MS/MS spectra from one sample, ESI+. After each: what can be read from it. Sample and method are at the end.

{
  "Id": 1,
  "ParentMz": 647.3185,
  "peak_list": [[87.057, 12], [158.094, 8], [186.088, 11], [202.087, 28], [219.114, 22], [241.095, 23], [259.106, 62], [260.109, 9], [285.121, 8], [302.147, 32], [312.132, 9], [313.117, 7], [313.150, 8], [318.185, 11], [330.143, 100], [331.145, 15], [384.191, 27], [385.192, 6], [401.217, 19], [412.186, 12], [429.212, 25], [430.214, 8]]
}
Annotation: No confident match or formula. It comes off at 4.1 min.

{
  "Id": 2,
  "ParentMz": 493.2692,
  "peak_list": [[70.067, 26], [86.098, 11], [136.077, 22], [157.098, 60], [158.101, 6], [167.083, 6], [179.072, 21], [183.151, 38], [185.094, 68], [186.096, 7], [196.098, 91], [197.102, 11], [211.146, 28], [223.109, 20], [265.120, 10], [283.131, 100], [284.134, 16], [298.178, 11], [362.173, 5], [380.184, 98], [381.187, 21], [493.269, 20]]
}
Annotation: Unassigned. It comes off at 3.7 min.

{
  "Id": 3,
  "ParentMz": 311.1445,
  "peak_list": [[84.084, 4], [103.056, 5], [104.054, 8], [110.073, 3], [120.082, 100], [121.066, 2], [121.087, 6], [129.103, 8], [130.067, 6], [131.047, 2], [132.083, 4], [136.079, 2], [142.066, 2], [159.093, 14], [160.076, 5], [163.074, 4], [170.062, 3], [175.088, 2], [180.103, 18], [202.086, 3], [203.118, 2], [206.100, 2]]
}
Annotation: No confident match or formula. It comes off at 4.0 min.

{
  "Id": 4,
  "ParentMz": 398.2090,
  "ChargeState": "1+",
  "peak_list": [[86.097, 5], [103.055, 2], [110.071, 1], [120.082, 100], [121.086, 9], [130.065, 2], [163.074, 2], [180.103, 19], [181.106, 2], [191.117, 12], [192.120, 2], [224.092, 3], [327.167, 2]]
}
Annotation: Ion C22H28N3O4+, likely [M+H]+ of C22H27N3O4; structure open. Likely class: Polypeptides. It comes off at 4.5 min.
Candidates for C22H27N3O4 [M+H]+, with the chance of each: 0.16 COC(=O)C(Cc1ccccc1)NC(=O)C(Cc1ccccc1)NC(=O)C(C)N (in silico); 0.05 COC(=O)C(Cc1ccccc1)NC(=O)C(C)NC(=O)C(N)Cc1ccccc1 (in silico); 0.79 not listed
Annotated peaks: m/z 180.103 C10H14NO2+; m/z 86.097 C5H12N+

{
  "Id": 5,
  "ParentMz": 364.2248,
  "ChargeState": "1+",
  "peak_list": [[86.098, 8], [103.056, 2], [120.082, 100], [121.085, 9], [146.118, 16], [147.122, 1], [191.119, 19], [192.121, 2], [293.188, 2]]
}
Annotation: Ion C19H30N3O4+, likely [M+H]+ of C19H29N3O4; structure open. It comes off at 4.3 min.
Annotated peaks: m/z 191.119 C11H15N2O+; m/z 146.118 C7H16NO2+

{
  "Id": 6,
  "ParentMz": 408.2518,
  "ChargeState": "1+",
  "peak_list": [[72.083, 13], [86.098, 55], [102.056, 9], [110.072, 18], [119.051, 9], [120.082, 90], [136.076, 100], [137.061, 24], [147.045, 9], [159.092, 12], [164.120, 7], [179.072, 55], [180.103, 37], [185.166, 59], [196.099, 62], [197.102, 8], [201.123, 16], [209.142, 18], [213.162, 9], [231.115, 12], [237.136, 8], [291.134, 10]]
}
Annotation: Ion C21H34N3O5+, likely [M+H]+ of C21H33N3O5; structure open. Likely class: Polypeptides. It comes off at 3.9 min.
Annotated peaks: m/z 291.134 C15H19N2O4+; m/z 209.142 C12H19NO2+•; m/z 201.123 C9H17N2O3+; m/z 196.099 C10H14NO3+; m/z 185.166 C10H21N2O+; m/z 180.103 C10H14NO2+; m/z 179.072 C10H11O3+; m/z 159.092 C10H11N2+; m/z 147.045 C9H7O2+; m/z 110.072 C5H8N3+; m/z 102.056 C4H8NO2+

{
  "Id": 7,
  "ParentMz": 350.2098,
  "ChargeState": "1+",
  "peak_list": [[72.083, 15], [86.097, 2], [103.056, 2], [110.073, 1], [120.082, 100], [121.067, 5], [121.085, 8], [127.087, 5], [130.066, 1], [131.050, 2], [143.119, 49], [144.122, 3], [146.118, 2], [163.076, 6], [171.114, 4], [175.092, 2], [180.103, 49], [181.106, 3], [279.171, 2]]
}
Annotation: Ion C18H28N3O4+, likely [M+H]+ of C18H27N3O4; structure open. It comes off at 3.9 min.
Candidates for C18H27N3O4 [M+H]+, with the chance of each: 0.14 COC(=O)C(Cc1ccccc1)NC(=O)C(NC(=O)C(C)N)C(C)C (in silico); 0.86 not listed
Annotated peaks: m/z 180.103 C10H14NO2+; m/z 171.114 C8H15N2O2+; m/z 163.076 C10H11O2+; m/z 143.119 C7H15N2O+; m/z 127.087 C6H11N2O+

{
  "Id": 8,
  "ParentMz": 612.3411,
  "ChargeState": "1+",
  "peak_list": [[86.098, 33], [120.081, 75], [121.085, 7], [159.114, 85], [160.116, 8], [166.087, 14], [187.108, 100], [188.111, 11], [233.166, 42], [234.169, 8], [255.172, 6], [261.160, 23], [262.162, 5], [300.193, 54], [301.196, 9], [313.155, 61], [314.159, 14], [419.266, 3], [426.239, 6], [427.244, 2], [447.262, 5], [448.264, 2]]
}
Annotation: Ion C32H46N5O7+, likely [M+H]+ of C32H45N5O7; structure open. Likely class: Carboxylic acids and derivatives. It comes off at 4.6 min.
Annotated peaks: m/z 447.262 C23H35N4O5+; m/z 426.239 C24H32N3O4+; m/z 313.155 C18H21N2O3+; m/z 300.193 C14H26N3O4+; m/z 261.160 C15H21N2O2+; m/z 255.172 C13H23N2O3+; m/z 233.166 C14H21N2O+; m/z 187.108 C8H15N2O3+; m/z 166.087 C9H12NO2+; m/z 159.114 C7H15N2O2+

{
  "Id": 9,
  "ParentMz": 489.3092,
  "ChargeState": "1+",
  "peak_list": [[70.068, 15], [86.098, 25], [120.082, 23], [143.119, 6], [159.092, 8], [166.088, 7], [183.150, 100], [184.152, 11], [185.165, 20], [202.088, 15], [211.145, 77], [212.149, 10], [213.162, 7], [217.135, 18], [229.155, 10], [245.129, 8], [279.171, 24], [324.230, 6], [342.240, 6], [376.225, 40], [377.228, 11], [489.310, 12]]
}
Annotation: Ion C26H41N4O5+, likely [M+H]+ of C26H40N4O5; structure open. Likely class: Polypeptides. It comes off at 4.4 min.
Annotated peaks: m/z 489.310 C26H41N4O5+ (precursor); m/z 376.225 C20H30N3O4+; m/z 342.240 C17H32N3O4+; m/z 324.230 C17H30N3O3+; m/z 279.171 C15H23N2O3+; m/z 245.129 C14H17N2O2+; m/z 229.155 C11H21N2O3+; m/z 217.135 C13H17N2O+; m/z 213.162 C11H21N2O2+; m/z 211.145 C11H19N2O2+; m/z 202.088 C12H12NO2+; m/z 185.165 C10H21N2O+; m/z 183.150 C10H19N2O+; m/z 159.092 C10H11N2+; m/z 143.119 C7H15N2O+

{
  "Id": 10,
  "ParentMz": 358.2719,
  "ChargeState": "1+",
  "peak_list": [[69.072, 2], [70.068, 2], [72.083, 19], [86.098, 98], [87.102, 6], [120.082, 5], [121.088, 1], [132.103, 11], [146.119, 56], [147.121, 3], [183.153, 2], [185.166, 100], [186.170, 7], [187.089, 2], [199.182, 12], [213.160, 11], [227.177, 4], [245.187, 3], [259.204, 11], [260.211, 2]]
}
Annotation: Ion C18H36N3O4+, likely [M+H]+ of C18H35N3O4; structure open. Likely class: Polypeptides. It comes off at 4.3 min.
Annotated peaks: m/z 259.204 C13H27N2O3+; m/z 213.160 C11H21N2O2+; m/z 199.182 C11H23N2O+; m/z 185.166 C10H21N2O+; m/z 146.119 C7H16NO2+; m/z 132.103 C6H14NO2+

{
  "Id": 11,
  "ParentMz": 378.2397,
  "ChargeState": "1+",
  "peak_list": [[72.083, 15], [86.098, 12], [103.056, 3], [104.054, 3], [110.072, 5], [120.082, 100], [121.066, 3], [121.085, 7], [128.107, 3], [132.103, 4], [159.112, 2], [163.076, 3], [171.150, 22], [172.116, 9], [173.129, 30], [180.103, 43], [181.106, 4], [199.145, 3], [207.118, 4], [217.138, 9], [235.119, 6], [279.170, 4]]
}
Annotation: Ion C20H32N3O4+, likely [M+H]+ of C20H31N3O4; structure open. It comes off at 4.2 min.
Annotated peaks: m/z 279.170 C15H23N2O3+; m/z 207.118 C16H15+; m/z 180.103 C10H14NO2+; m/z 173.129 C8H17N2O2+; m/z 171.150 C9H19N2O+; m/z 132.103 C6H14NO2+; m/z 110.072 C5H8N3+

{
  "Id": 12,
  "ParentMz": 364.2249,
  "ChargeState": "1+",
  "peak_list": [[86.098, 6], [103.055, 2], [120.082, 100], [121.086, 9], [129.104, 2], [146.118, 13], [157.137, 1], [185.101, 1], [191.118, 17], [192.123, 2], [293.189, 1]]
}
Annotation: Ion C19H30N3O4+, likely [M+H]+ of C19H29N3O4; structure open. It comes off at 4.3 min.
Annotated peaks: m/z 191.118 C11H15N2O+; m/z 146.118 C7H16NO2+

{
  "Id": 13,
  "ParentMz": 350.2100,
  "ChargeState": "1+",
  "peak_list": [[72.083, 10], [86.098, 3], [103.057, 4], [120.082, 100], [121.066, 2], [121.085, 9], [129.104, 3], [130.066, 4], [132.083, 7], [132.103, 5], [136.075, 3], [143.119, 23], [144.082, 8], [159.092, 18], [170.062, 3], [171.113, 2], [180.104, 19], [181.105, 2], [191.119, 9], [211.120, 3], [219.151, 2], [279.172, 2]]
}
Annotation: Ion C18H28N3O4+, likely [M+H]+ of C18H27N3O4; structure open. Likely class: Polypeptides. It comes off at 3.9 min.
Annotated peaks: m/z 191.119 C11H15N2O+; m/z 180.104 C10H14NO2+; m/z 159.092 C10H11N2+; m/z 144.082 C10H10N+; m/z 143.119 C7H15N2O+; m/z 130.066 C9H8N+

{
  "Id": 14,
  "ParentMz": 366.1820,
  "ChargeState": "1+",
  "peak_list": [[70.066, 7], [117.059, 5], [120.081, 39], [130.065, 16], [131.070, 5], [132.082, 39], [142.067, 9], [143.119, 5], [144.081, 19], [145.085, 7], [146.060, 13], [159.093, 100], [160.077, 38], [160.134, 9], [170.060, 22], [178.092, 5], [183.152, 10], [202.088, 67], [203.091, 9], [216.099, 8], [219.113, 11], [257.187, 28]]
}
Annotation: Ion C21H24N3O3+, likely [M+H]+ of C21H23N3O3; structure open. Likely class: Carboxylic acids and derivatives. It comes off at 4.5 min.
Candidates for C21H23N3O3 [M+H]+, with the chance of each: 0.15 COC(=O)C(Cc1ccccc1)NC(=O)C(N)Cc1c[nH]c2ccccc12 (in silico); 0.12 COC(=O)C(Cc1c[nH]c2ccccc12)NC(=O)C(N)Cc1ccccc1; 0.73 not listed
Annotated peaks: m/z 219.113 C12H15N2O2+; m/z 202.088 C12H12NO2+; m/z 160.077 C10H10NO+; m/z 159.093 C10H11N2+; m/z 146.060 C9H8NO+; m/z 144.081 C10H10N+; m/z 143.119 C7H15N2O+; m/z 132.082 C9H10N+; m/z 130.065 C9H8N+; m/z 70.066 C4H8N+

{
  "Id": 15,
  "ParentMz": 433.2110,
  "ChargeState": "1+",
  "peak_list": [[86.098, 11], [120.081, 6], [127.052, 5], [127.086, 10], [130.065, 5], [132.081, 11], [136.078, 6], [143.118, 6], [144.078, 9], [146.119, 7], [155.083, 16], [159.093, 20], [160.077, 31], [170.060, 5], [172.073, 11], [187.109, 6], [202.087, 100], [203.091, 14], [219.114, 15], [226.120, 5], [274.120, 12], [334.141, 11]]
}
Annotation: Ion C21H29N4O6+, likely [M+H]+ of C21H28N4O6; structure open. Likely class: Polypeptides. It comes off at 4.1 min.
Candidates for C21H28N4O6 [M+H]+, with the chance of each: 0.20 COC(=O)C(Cc1c[nH]c2ccccc12)NC(=O)C(CC(=O)O)NC(=O)C(N)C(C)C (in silico); 0.80 not listed
Annotated peaks: m/z 334.141 C16H20N3O5+; m/z 274.120 C14H16N3O3+; m/z 226.120 C10H16N3O3+; m/z 219.114 C12H15N2O2+; m/z 202.087 C12H12NO2+; m/z 187.109 C8H15N2O3+; m/z 172.073 C6H10N3O3+; m/z 159.093 C10H11N2+; m/z 155.083 C7H11N2O2+; m/z 146.119 C7H16NO2+; m/z 144.078 C5H10N3O2+; m/z 143.118 C7H15N2O+; m/z 132.081 C9H10N+; m/z 130.065 C9H8N+; m/z 127.086 C6H11N2O+; m/z 86.098 C5H12N+

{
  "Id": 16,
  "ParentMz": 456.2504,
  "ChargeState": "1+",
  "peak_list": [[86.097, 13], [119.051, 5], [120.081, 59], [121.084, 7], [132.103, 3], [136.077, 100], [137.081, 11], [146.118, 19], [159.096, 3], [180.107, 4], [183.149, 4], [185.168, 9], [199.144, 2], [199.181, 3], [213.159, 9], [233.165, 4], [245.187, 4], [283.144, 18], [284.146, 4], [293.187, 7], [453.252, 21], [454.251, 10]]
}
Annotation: Ion C25H34N3O5+, likely [M+H]+ of C25H33N3O5; structure open. It comes off at 4.6 min.
Candidates for C25H33N3O5 [M+H]+, with the chance of each: 0.12 COC(=O)C(CC(C)C)NC(=O)C(Cc1ccccc1)NC(=O)C(N)Cc1ccc(O)cc1 (in silico); 0.03 CCC(C)C(NC(=O)C(Cc1ccccc1)NC(=O)C(N)Cc1ccc(O)cc1)C(=O)OC (in silico); 0.85 not listed
Annotated peaks: m/z 293.187 C16H25N2O3+; m/z 283.144 C17H19N2O2+; m/z 183.149 C10H19N2O+; m/z 146.118 C7H16NO2+; m/z 86.097 C5H12N+

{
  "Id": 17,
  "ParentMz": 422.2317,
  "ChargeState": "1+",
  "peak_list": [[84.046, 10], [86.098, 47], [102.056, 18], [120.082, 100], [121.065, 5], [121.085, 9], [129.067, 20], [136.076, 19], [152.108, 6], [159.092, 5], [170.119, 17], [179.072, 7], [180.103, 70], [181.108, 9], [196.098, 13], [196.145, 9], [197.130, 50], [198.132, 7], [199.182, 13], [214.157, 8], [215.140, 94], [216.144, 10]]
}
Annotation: Ion C21H32N3O6+, likely [M+H]+ of C21H31N3O6; structure open. Likely class: Polypeptides. It comes off at 4.2 min.
Annotated peaks: m/z 215.140 C10H19N2O3+; m/z 199.182 C11H23N2O+; m/z 197.130 C10H17N2O2+; m/z 196.145 C10H18N3O+; m/z 196.098 C10H14NO3+; m/z 180.103 C10H14NO2+; m/z 179.072 C10H11O3+; m/z 170.119 C9H16NO2+; m/z 159.092 C10H11N2+; m/z 152.108 C9H14NO+; m/z 129.067 C5H9N2O2+; m/z 121.065 C8H9O+; m/z 102.056 C4H8NO2+

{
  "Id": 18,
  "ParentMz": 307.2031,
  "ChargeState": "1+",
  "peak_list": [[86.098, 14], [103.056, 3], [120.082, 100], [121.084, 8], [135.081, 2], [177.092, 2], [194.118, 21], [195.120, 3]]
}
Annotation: Ion C17H27N2O3+, likely [M+H]+ of C17H26N2O3; structure open. Likely class: Carboxylic acids and derivatives. It comes off at 4.4 min.
Candidates for C17H26N2O3 [M+H]+, with the chance of each: 0.07 CCOC(=O)C(Cc1ccccc1)NC(=O)C(N)CC(C)C; 0.06 CCOC(=O)C(Cc1ccccc1)NC(=O)C(N)C(C)CC (in silico); 0.87 not listed
Annotated peaks: m/z 194.118 C11H16NO2+

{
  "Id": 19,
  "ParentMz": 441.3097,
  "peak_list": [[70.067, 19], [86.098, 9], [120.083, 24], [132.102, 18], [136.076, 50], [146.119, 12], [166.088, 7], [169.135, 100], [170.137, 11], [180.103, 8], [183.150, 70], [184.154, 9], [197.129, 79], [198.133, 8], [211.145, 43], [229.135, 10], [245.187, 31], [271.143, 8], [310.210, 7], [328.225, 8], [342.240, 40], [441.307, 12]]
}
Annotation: Not annotated. It comes off at 4.3 min.

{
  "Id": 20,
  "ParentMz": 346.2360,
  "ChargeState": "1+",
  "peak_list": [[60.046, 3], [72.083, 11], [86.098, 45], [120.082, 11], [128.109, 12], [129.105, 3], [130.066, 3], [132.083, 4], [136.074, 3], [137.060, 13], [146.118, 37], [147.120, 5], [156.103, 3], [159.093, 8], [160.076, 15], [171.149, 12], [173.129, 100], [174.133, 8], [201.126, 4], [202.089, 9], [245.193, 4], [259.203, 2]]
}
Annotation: Ion C16H32N3O5+, likely [M+H]+ of C16H31N3O5; structure open. It comes off at 4.1 min.
Annotated peaks: m/z 173.129 C8H17N2O2+; m/z 171.149 C9H19N2O+; m/z 160.076 C10H10NO+; m/z 159.093 C10H11N2+; m/z 146.118 C7H16NO2+; m/z 137.060 C8H9O2+

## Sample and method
Source given for the study: food metagenome
Instrument: maXis
Food category: food_source_plant
Setting: solid material, frozen
Material: Kiwi_fruit_raw
Method: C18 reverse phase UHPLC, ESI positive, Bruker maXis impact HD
Extract: ethanol-water (19:1)
Project: GFOP - Food - Beverage - Data set 1
Repository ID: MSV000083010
